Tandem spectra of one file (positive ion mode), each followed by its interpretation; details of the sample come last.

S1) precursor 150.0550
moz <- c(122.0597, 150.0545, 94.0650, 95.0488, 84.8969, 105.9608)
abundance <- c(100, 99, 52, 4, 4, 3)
ann <- c("C7H8NO+ (loss of CO)", "C8H8NO2+ precursor", "C6H8N+ (loss of C2O2)", NA, NA, NA)
Annotation: Ion formula C8H8NO2+; adduct and structure open. (p = 1.00). Eluted at 0.8 min.
Chance of each structure for C8H9NO3 [M+H-H2O]+: Pyridoxal, Cc1ncc(CO)c(C=O)c1O (16%); something else (84%)

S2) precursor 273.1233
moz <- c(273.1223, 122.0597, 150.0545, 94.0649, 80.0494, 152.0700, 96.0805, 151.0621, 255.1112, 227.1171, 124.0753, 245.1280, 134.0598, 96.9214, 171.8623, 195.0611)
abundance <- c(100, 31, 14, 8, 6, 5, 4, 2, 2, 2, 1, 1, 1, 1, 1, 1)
ann <- c("C15H17N2O3+ precursor", "C7H8NO+", "C8H8NO2+", "C6H8N+", "C5H6N+", "C8H10NO2+", "C6H10N+", NA, NA, "C14H15N2O+ (loss of CH2O2)", "C7H10NO+", "C14H17N2O2+ (loss of CO)", NA, NA, NA, NA)
Annotation: Ion C15H17N2O3+, likely [M+H]+ of C15H16N2O3; structure open. (p = 0.84). Eluted at 0.9 min.

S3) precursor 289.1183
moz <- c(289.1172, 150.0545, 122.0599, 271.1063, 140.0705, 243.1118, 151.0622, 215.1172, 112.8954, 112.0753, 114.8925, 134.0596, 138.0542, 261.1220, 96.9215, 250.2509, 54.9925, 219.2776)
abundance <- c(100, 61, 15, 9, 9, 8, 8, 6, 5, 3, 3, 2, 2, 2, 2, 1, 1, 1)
ann <- c("C15H17N2O4+ precursor", "C8H8NO2+", "C7H8NO+", NA, "C7H10NO2+", NA, "C8H9NO2+•", "C13H15N2O+ (loss of C2H2O3)", NA, "C6H10NO+", NA, NA, NA, NA, NA, NA, NA, NA)
Annotation: Ion C15H17N2O4+, likely [M+H]+ of C15H16N2O4; structure open. Class: Benzene and substituted derivatives. (p = 0.98). Eluted at 0.9 min.

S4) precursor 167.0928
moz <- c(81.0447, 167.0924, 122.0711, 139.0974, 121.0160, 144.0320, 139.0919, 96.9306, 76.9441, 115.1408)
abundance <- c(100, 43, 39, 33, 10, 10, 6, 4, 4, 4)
ann <- c("C4H5N2+ (loss of C3H6N2O)", "C7H11N4O+ precursor", "C6H8N3+ (loss of CH3NO)", "C6H11N4+ (loss of CO)", NA, NA, NA, NA, NA, NA)
Annotation: Ion C7H11N4O+, likely [M+H]+ of C7H10N4O; structure open. (p = 0.94). Eluted at 1.0 min.
Chance of each structure for C7H10N4O [M+H]+: 4-amino-5-formamidomethyl-2-methylpyrimidine, Cc1ncc(CNC=O)c(N)n1 (36%); something else (64%)

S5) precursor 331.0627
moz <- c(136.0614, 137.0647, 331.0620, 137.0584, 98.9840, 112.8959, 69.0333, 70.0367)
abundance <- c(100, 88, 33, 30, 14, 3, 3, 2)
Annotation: Unknown. Eluted at 1.2 min.

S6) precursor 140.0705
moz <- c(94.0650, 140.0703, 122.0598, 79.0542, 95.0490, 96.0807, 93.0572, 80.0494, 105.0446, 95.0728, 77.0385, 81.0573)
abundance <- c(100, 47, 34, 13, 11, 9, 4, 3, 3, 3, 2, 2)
ann <- c("C6H8N+ (loss of CH2O2)", "C7H10NO2+ precursor", "C7H8NO+ (loss of H2O)", "C6H7+ (loss of CH3NO2)", "C6H7O+ (loss of CH3NO)", "C6H10N+ (loss of CO2)", NA, NA, NA, NA, NA, NA)
Annotation: Ion formula C7H10NO2+; adduct and structure open. (p = 1.00). Eluted at 1.5 min.

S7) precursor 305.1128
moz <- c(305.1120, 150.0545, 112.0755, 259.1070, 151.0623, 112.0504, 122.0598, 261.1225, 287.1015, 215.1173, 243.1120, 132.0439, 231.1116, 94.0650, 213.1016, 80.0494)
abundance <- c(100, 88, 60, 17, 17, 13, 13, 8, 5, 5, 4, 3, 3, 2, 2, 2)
ann <- c("C15H17N2O5+ precursor", "C8H8NO2+", "C6H10NO+", "C14H15N2O3+ (loss of CH2O2)", "C8H9NO2+•", NA, "C7H8NO+", NA, NA, "C13H15N2O+ (loss of C2H2O4)", "C14H15N2O2+ (loss of CH2O3)", NA, NA, NA, NA, NA)
Annotation: Ion formula probably C15H17N2O5+. (p = 0.57). Eluted at 1.5 min.
Chance of each structure for C15H16N2O5 [M+H]+: O=C1COc2cc(C(=O)NC3CCC(C(=O)O)C3)ccc2N1 (6%); O=C1COc2ccc(C(=O)NC3CCC(C(=O)O)C3)cc2N1 (4%); something else (90%)

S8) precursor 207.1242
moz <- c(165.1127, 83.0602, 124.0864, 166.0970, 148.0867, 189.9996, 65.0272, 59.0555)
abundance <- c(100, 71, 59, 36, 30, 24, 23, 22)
ann <- c("C8H13N4+ (loss of C2H2O)", "C4H7N2+", "C6H10N3+ (loss of C4H5NO)", "C8H12N3O+ (loss of C2H3N)", "C8H10N3+ (loss of C2H5NO)", NA, NA, NA)
Annotation: Ion formula C10H15N4O+; adduct and structure open. (p = 1.00). Eluted at 1.9 min.

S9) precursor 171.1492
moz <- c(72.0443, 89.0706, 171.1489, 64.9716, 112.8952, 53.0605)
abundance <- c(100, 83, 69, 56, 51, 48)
ann <- c("C3H6NO+ (loss of C6H13N)", "C3H9N2O+ (loss of C6H10)", "C9H19N2O+ precursor", NA, NA, NA)
Annotation: Ion C9H19N2O+, likely [M+H]+ of C9H18N2O; structure open. (p = 0.93). Eluted at 3.0 min.
Chance of each structure for C9H18N2O [M+H]+: 3-Cyclohexyl-1,1-dimethylurea, CN(C)C(=O)NC1CCCCC1 (31%); 2-amino-N-cyclohexylpropanamide, CC(N)C(=O)NC1CCCCC1 (4%); something else (65%)

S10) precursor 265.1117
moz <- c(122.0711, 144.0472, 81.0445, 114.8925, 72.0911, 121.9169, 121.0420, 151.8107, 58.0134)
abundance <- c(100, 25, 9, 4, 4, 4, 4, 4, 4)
ann <- c("C6H8N3+", "C6H10NOS+", "C4H5N2+", NA, NA, NA, NA, NA, NA)
Annotation: Ion formula C12H17N4OS+; adduct and structure open. Class: Diazines. (p = 1.00). Eluted at 4.0 min.

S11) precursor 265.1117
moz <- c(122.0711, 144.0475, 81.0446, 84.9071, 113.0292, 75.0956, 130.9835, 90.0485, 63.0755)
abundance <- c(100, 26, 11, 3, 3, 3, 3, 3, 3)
ann <- c("C6H8N3+", "C6H10NOS+", "C4H5N2+", NA, NA, NA, NA, NA, NA)
Annotation: Ion formula C12H17N4OS+; adduct and structure open. Class: Diazines. (p = 1.00). Eluted at 4.3 min.

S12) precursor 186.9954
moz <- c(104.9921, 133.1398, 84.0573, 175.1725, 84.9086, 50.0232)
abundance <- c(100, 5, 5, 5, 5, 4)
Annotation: No confident match or formula. Eluted at 4.6 min.

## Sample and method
MS platform: Thermo Fusion
Run details: material: metabolite standards; method: positive ion mode; run type: standard
Project: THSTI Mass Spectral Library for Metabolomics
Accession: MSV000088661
